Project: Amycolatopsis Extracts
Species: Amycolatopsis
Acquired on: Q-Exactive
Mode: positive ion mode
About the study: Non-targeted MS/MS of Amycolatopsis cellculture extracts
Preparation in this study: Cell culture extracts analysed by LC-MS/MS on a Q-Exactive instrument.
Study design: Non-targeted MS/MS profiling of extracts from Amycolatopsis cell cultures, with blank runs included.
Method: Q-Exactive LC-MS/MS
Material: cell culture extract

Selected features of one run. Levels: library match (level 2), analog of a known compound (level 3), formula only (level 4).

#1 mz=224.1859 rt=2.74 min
89.0598[100] [C4H9O2+ (*CCOCCO)], 207.1593[50] [C10H23O4+], 151.0966[41] [C6H15O4+ (*OCCOCCOCCO)], 133.0860[37], 145.1224[17] [C8H17O2+ (*CCOCCOCCCC)], 101.0962[17] [C6H13O+ (*CCOCCCC)], 83.0857[6] [C6H11+], 107.0704[4] [C4H11O3+ (*OCCOCCO)], 119.1065[1]
Assignment: Best structure, with high confidence: Triethylene glycol monobutyl ether, CCCCOCCOCCOCCO (C10H22O4, [M+NH4]+).
Ranked candidates for C10H22O4 [M+NH4]+: 0.96 Triethylene glycol monobutyl ether, CCCCOCCOCCOCCO; 0.04 other

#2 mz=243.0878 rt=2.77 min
243.0878[100] [C12H11N4O2+ precursor], 216.0771[13] [C11H10N3O2+], 172.0871[13] [C10H10N3+], 200.0818[3] [C11H10N3O+], 198.0658[2] [C11H8N3O+], 197.0121[1], 197.1172[1], 218.0927[1], 171.1574[1], 179.1068[1], 213.1259[1], 174.1026[1], 215.0817[1], 190.0980[1], 96.0810[1], 81.0702[1], 133.1015[1], 207.1014[1], 183.1947[1]
Assignment: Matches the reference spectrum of lumichrome. Formula C12H10N4O2, ion [M+H]+, structure Cc1cc2nc3[nH]c(=O)[nH]c(=O)c3nc2cc1C.

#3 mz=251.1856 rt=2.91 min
89.0599[100] [C4H9O2+ (*CCOCCO)], 133.0860[30] [C6H13O3+ (*CCOCCOCCO)], 101.0962[13] [C6H13O+ (*CCOCCCC)], 145.1225[12] [C8H17O2+ (*CCOCCOCCCC)], 251.1853[12] [C12H27O5+ precursor], 195.1228[11] [C8H19O5+ (*OCCOCCOCCOCCO)], 177.1127[6] [C8H17O4+ (*CCOCCOCCOCCO)], 83.0858[5] [C6H11+], 107.0705[4] [C4H11O3+ (*OCCOCCO)], 205.1228[2], 149.0961[2], 233.1174[2], 151.0969[2] [C6H15O4+ (*OCCOCCOCCO)]
Assignment: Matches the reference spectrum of Tetraethyleneglycol monobutyl ether. Formula C12H26O5, ion [M+H]+, structure CCCCOCCOCCOCCOCCO. A positional isomer or stereoisomer could give the same spectrum.

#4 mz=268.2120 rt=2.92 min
89.0599[100] [C4H9O2+ (*CCOCCO)], 251.1853[76] [C12H27O5+], 133.0860[38] [C6H13O3+ (*CCOCCOCCO)], 145.1224[21] [C8H17O2+ (*CCOCCOCCCC)], 195.1229[19] [C8H19O5+ (*OCCOCCOCCOCCO)], 101.0962[14] [C6H13O+ (*CCOCCCC)], 177.1122[8], 143.0493[7], 152.0549[5], 107.0705[4], 83.0856[4], 151.0967[3], 189.1487[3], 116.0708[2], 86.0965[2], 190.0388[2], 163.1330[2]
Assignment: Best structure, with high confidence: Tetraethyleneglycol monobutyl ether, CCCCOCCOCCOCCOCCO (C12H26O5, [M+NH4]+).
Ranked candidates for C12H26O5 [M+NH4]+: 0.92 Tetraethyleneglycol monobutyl ether, CCCCOCCOCCOCCOCCO; 0.08 other

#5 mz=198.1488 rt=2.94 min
138.1278[100] [C9H16N+], 139.1118[39] [C9H15O+], 97.0649[30] [C6H9O+], 180.1384[24] [C11H18NO+], 170.1540[15] [C10H20NO+], 198.1486[5] [C11H20NO2+ precursor], 86.0601[2], 96.0810[1], 88.1121[1], 156.1389[1]
Assignment: The ion is C11H20NO2+.

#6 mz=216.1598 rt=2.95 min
198.1489[100] [C11H20NO2+], 170.1541[95] [C10H20NO+], 88.1122[12] [C5H14N+], 85.0650[6] [C5H9O+], 199.0447[3], 216.1597[3] [C11H22NO3+ precursor], 152.1432[2], 180.1388[2], 111.0443[2], 110.0600[1], 156.1386[1]
Assignment: Likely formula C11H21NO3 ([M+H]+, ion C11H22NO3+).
Ranked candidates for C11H21NO3 [M+H]+: 0.39 6-oxo-6-(pentylamino)hexanoic acid, CCCCCNC(=O)CCCCC(=O)O; 0.19 6-(3-methylbutylamino)-6-oxohexanoic acid, CC(C)CCNC(=O)CCCCC(=O)O; 0.09 6-(2-methylbutylamino)-6-oxohexanoic acid, CCC(C)CNC(=O)CCCCC(=O)O; 0.33 other

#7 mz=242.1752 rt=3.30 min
161.1327[100] [C12H17+], 179.1432[75] [C12H19O+], 96.0808[62] [C6H10N+], 189.1276[40] [C13H17O+], 170.1542[38] [C10H20NO+], 242.1749[38] [C13H24NO3+ precursor], 207.1380[37] [C13H19O2+], 168.1383[34] [C10H18NO+], 98.0964[30] [C6H12N+], 95.0856[29] [C7H11+], 224.1649[22] [C13H22NO2+], 225.1488[22] [C13H21O3+], 81.0701[21] [C6H9+], 133.1010[21] [C10H13+], 171.1169[19] [C13H15+], 119.0858[15] [C9H11+], 137.1325[14] [C10H17+], 105.0701[13] [C8H9+], 198.1490[13] [C11H20NO2+], 107.0859[12] [C8H11+], 123.0804[11] [C8H11O+], 231.1594[11]
Assignment: The ion is C13H24NO3+.

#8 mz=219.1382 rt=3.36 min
191.1431[100] [C13H19O+], 163.1482[47] [C12H19+], 121.1012[41] [C9H13+], 135.0804[38] [C9H11O+], 219.1382[34] [C14H19O2+ precursor], 107.0855[33] [C8H11+], 149.0962[33] [C10H13O+], 173.1326[30] [C13H17+], 135.1168[11] [C10H15+], 145.1013[7] [C11H13+], 83.0493[7] [C5H7O+], 131.0859[6] [C10H11+], 137.0960[6] [C9H13O+], 123.0806[6] [C8H11O+], 133.1014[6] [C10H13+], 93.0701[5] [C7H9+], 109.0648[4] [C7H9O+], 149.1329[4] [C11H17+], 119.0855[4] [C9H11+], 136.0879[4], 105.0699[4], 158.1091[4]
Assignment: The ion is C14H19O2+.

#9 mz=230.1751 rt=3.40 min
212.1646[100] [C12H22NO2+], 166.1591[24] [C11H20N+], 149.1326[19] [C11H17+], 167.1432[9] [C11H19O+], 184.1697[7] [C11H22NO+], 83.0857[7] [C6H11+], 194.1539[6] [C12H20NO+], 81.0701[5] [C6H9+], 195.1379[5] [C12H19O2+], 93.0700[5] [C7H9+], 121.1012[4] [C9H13+], 107.0856[4], 177.1275[3], 111.0805[3], 159.1170[3], 95.0856[3], 97.0649[3], 213.1487[2], 109.1012[2], 114.0914[2], 100.0758[2], 135.1169[2]
Assignment: Likely formula C12H23NO3 ([M+H]+, ion C12H24NO3+).
Ranked candidates for C12H23NO3 [M+H]+: 0.21 12-amino-12-oxododecanoic acid, NC(=O)CCCCCCCCCCC(=O)O (in silico); 0.79 other

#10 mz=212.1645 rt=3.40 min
212.1646[100] [C12H22NO2+ precursor], 166.1591[73] [C11H20N+], 149.1326[53] [C11H17+], 83.0857[28] [C6H11+], 167.1432[19] [C11H19O+], 93.0699[19] [C7H9+], 81.0701[19] [C6H9+], 107.0856[16] [C8H11+], 184.1697[13] [C11H22NO+], 121.1013[12] [C9H13+], 111.0805[11] [C7H11O+], 95.0856[10] [C7H11+], 97.0649[9] [C6H9O+], 194.1540[8] [C12H20NO+], 159.1170[8] [C12H15+], 100.0757[8] [C5H10NO+], 114.0914[7] [C6H12NO+], 109.1013[7] [C8H13+], 79.0545[4] [C6H7+], 135.1169[4] [C10H15+], 128.1070[4] [C7H14NO+], 86.0602[4] [C4H8NO+]
Assignment: The ion is C12H22NO2+.

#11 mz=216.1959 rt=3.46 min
163.1482[100] [C12H19+], 181.1588[60] [C12H21O+], 83.0857[46] [C6H11+], 97.1013[38] [C7H13+], 107.0856[29] [C8H11+], 198.1852[27] [C12H24NO+], 81.0701[26] [C6H9+], 121.1012[21] [C9H13+], 95.0856[21] [C7H11+], 97.0648[18] [C6H9O+], 111.0804[15] [C7H11O+], 125.0962[15], 216.1956[15] [C12H26NO2+ precursor], 93.0699[12] [C7H9+], 135.1168[10] [C10H15+], 109.1012[9] [C8H13+], 123.1169[9] [C9H15+], 114.0914[8] [C6H12NO+], 139.1117[8] [C9H15O+], 85.0648[6] [C5H9O+], 199.1696[5] [C12H23O2+], 100.0757[5] [C5H10NO+]
Assignment: The ion is C12H26NO2+.

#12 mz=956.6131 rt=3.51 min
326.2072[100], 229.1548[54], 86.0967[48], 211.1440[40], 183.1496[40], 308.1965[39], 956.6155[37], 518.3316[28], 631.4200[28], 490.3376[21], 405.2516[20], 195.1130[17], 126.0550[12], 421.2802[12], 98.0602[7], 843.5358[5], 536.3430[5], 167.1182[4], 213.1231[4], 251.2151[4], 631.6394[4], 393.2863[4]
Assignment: Not annotated.

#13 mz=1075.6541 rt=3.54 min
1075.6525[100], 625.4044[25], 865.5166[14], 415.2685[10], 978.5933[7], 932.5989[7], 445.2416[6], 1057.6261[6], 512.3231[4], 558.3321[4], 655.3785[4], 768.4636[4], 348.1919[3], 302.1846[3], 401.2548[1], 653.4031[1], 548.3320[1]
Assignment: Unknown.

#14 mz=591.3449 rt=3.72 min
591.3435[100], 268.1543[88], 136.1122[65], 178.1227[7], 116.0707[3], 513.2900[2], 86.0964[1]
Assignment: No confident match or formula.

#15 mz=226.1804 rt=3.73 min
226.1805[100] [C13H24NO2+ precursor], 180.1748[65] [C12H22N+], 163.1483[29] [C12H19+], 81.0701[22] [C6H9+], 83.0857[19] [C6H11+], 95.0856[17] [C7H11+], 107.0856[15] [C8H11+], 97.1013[14] [C7H13+], 121.1013[13] [C9H13+], 181.1589[10] [C12H21O+], 198.1853[10], 208.1697[8] [C13H22NO+], 173.1326[8] [C13H17+], 93.0700[8] [C7H9+], 124.1122[7] [C8H14N+], 111.0805[6] [C7H11O+], 114.0914[5] [C6H12NO+], 138.1278[5] [C9H16N+], 97.0649[5] [C6H9O+], 100.0757[4] [C5H10NO+], 79.0545[4] [C6H7+], 190.1591[4] [C13H20N+]
Assignment: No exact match. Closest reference: Brassylic acid, O=C(O)CCCCCCCCCCCC(=O)O ([M+H-H2O]+ 227.1642), shifted by -0.9840 (+HN -O). That gives C13H24NO2+. Probably O replaced by NH (such as acid to amide); the site is not known. The link is tentative.

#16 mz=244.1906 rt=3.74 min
226.1803[100] [C13H24NO2+], 180.1747[27] [C12H22N+], 163.1482[15] [C12H19+], 81.0701[7] [C6H9+], 208.1696[7] [C13H22NO+], 83.0857[7] [C6H11+], 95.0856[6] [C7H11+], 198.1853[6] [C12H24NO+], 181.1587[5] [C12H21O+], 107.0856[5] [C8H11+], 121.1012[5] [C9H13+], 97.1012[5] [C7H13+], 173.1326[4] [C13H17+], 93.0700[3], 124.1121[3], 111.0805[2], 97.0648[2], 227.1642[2], 109.1012[2], 138.1278[2], 135.1168[2], 100.0757[2]
Assignment: Likely formula C13H25NO3 ([M+H]+, ion C13H26NO3+).
Ranked candidates for C13H25NO3 [M+H]+: 0.21 13-amino-13-oxotridecanoic acid, NC(=O)CCCCCCCCCCCC(=O)O (in silico); 0.79 other

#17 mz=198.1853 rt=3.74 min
198.1853[100] [C12H24NO+ precursor], 163.1484[78] [C12H19+], 83.0857[49] [C6H11+], 181.1589[48] [C12H21O+], 97.1014[39] [C7H13+], 107.0855[23] [C8H11+], 95.0855[21] [C7H11+], 81.0701[21] [C6H9+], 114.0913[18] [C6H12NO+], 100.0757[18] [C5H10NO+], 121.1012[17] [C9H13+], 111.0806[17] [C7H11O+], 97.0648[15] [C6H9O+], 125.0959[13] [C8H13O+], 109.1017[13] [C8H13+], 128.1071[11] [C7H14NO+], 123.1167[11] [C9H15+], 93.0699[11] [C7H9+], 135.1168[9] [C10H15+], 142.1228[9] [C8H16NO+], 139.1483[8] [C10H19+], 86.0600[8] [C4H8NO+]
Assignment: The ion is C12H24NO+.

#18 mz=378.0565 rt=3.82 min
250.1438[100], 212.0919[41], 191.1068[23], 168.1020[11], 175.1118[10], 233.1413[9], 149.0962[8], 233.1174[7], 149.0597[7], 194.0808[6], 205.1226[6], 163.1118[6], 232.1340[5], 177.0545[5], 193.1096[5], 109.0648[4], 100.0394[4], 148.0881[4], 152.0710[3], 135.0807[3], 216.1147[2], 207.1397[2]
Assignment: Unassigned.

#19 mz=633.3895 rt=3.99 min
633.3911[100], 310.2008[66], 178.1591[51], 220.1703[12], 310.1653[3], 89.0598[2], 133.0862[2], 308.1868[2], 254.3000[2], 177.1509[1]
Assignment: No annotation.

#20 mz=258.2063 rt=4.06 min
240.1960[100] [C14H26NO2+], 194.1904[23] [C13H24N+], 95.0856[10] [C7H11+], 177.1639[9] [C13H21+], 121.1013[7] [C9H13+], 81.0701[6] [C6H9+], 195.1745[5] [C13H23O+], 97.1014[5] [C7H13+], 222.1852[5] [C14H24NO+], 138.1280[4] [C9H16N+], 83.0858[4] [C6H11+], 135.1170[4] [C10H15+], 212.2010[4] [C13H26NO+], 109.1014[3], 107.0857[3], 152.1436[3], 187.1485[3], 124.1121[2], 97.0649[2], 111.0807[2], 111.1170[2], 204.1744[2]
Assignment: Likely formula C14H27NO3 ([M+H]+, ion C14H28NO3+). Likely class: Fatty Acyls.
Ranked candidates for C14H27NO3 [M+H]+: 0.12 14-amino-14-oxotetradecanoic acid, NC(=O)CCCCCCCCCCCCC(=O)O (in silico); 0.06 14-amino-7-oxotetradecanoic acid, NCCCCCCCC(=O)CCCCCC(=O)O; 0.82 other

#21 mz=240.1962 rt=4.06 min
240.1960[100] [C14H26NO2+ precursor], 194.1904[55] [C13H24N+], 95.0857[31] [C7H11+], 177.1640[24] [C13H21+], 121.1013[21] [C9H13+], 81.0702[19] [C6H9+], 97.1014[19] [C7H13+], 83.0858[16] [C6H11+], 109.1012[13] [C8H13+], 138.0915[13] [C8H12NO+], 138.1278[12] [C9H16N+], 212.2014[12] [C13H26NO+], 107.0857[12] [C8H11+], 195.1742[10] [C13H23O+], 163.1485[10] [C12H19+], 135.1166[10] [C10H15+], 181.1221[9] [C11H17O2+], 222.1856[8] [C14H24NO+], 111.0803[7] [C7H11O+], 93.0702[7] [C7H9+], 152.1431[7] [C10H18N+], 124.1122[6] [C8H14N+]
Assignment: The ion is C14H26NO2+.

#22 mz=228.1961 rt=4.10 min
95.0856[100] [C7H11+], 175.1483[85] [C13H19+], 109.1013[66] [C8H13+], 83.0857[43] [C6H11+], 81.0701[41] [C6H9+], 193.1590[37] [C13H21O+], 97.1013[29] [C7H13+], 133.1015[21] [C10H13+], 228.1961[18] [C13H26NO2+ precursor], 151.1484[17] [C11H19+], 119.0857[16] [C9H11+], 93.0699[15] [C7H9+], 211.1691[14] [C13H23O2+], 147.1171[12] [C11H15+], 111.0806[10] [C7H11O+], 107.0855[10] [C8H11+], 123.1173[9] [C9H15+], 137.0959[9], 149.1327[9] [C11H17+], 105.0701[8] [C8H9+], 79.0545[7] [C6H7+], 121.1012[6] [C9H13+]
Assignment: The ion is C13H26NO2+.

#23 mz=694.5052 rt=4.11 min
553.4829[100] [C34H65O5+], 81.0701[11] [C6H9+], 95.0856[10] [C7H11+], 313.2730[10] [C19H37O3+], 109.1014[6] [C8H13+], 97.1011[6] [C7H13+], 83.0856[6] [C6H11+], 85.1012[3], 123.1169[3], 111.1170[3], 315.2553[3], 239.2373[2], 86.0968[2], 122.0829[2], 282.2798[2], 594.0970[2], 318.2826[2], 257.2473[2], 102.0676[2], 146.1402[2], 138.9019[2], 89.0596[1]
Assignment: The ion is C36H73NO9P+. Likely class: Glycerophospholipids.

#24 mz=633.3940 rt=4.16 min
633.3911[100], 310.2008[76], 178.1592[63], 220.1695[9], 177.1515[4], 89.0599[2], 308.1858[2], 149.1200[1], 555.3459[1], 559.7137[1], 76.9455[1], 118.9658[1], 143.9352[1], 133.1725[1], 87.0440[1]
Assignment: Unknown.

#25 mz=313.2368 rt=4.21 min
295.2263[100] [C18H31O3+], 277.2159[53] [C18H29O2+], 141.1275[50], 169.1224[22] [C10H17O2+], 99.0804[16] [C6H11O+], 169.1016[14], 95.0857[14] [C7H11+], 109.1013[13] [C8H13+], 107.0854[12] [C8H11+], 151.1120[12] [C10H15O+], 81.0701[11] [C6H9+], 163.1120[11] [C11H15O+], 135.1171[11] [C10H15+], 127.1117[10] [C8H15O+], 93.0702[10] [C7H9+], 161.1329[9] [C12H17+], 125.0964[8] [C8H13O+], 97.0649[8] [C6H9O+], 97.1012[8] [C7H13+], 248.9008[7], 121.1013[7] [C9H13+], 83.0857[7] [C6H11+]
Assignment: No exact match. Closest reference: FA 18:2;O ([M+H]+ 297.2424), shifted by +15.9949 (+O). Formula C18H32O4, [M+H]+. Treat the relationship as a lead only.
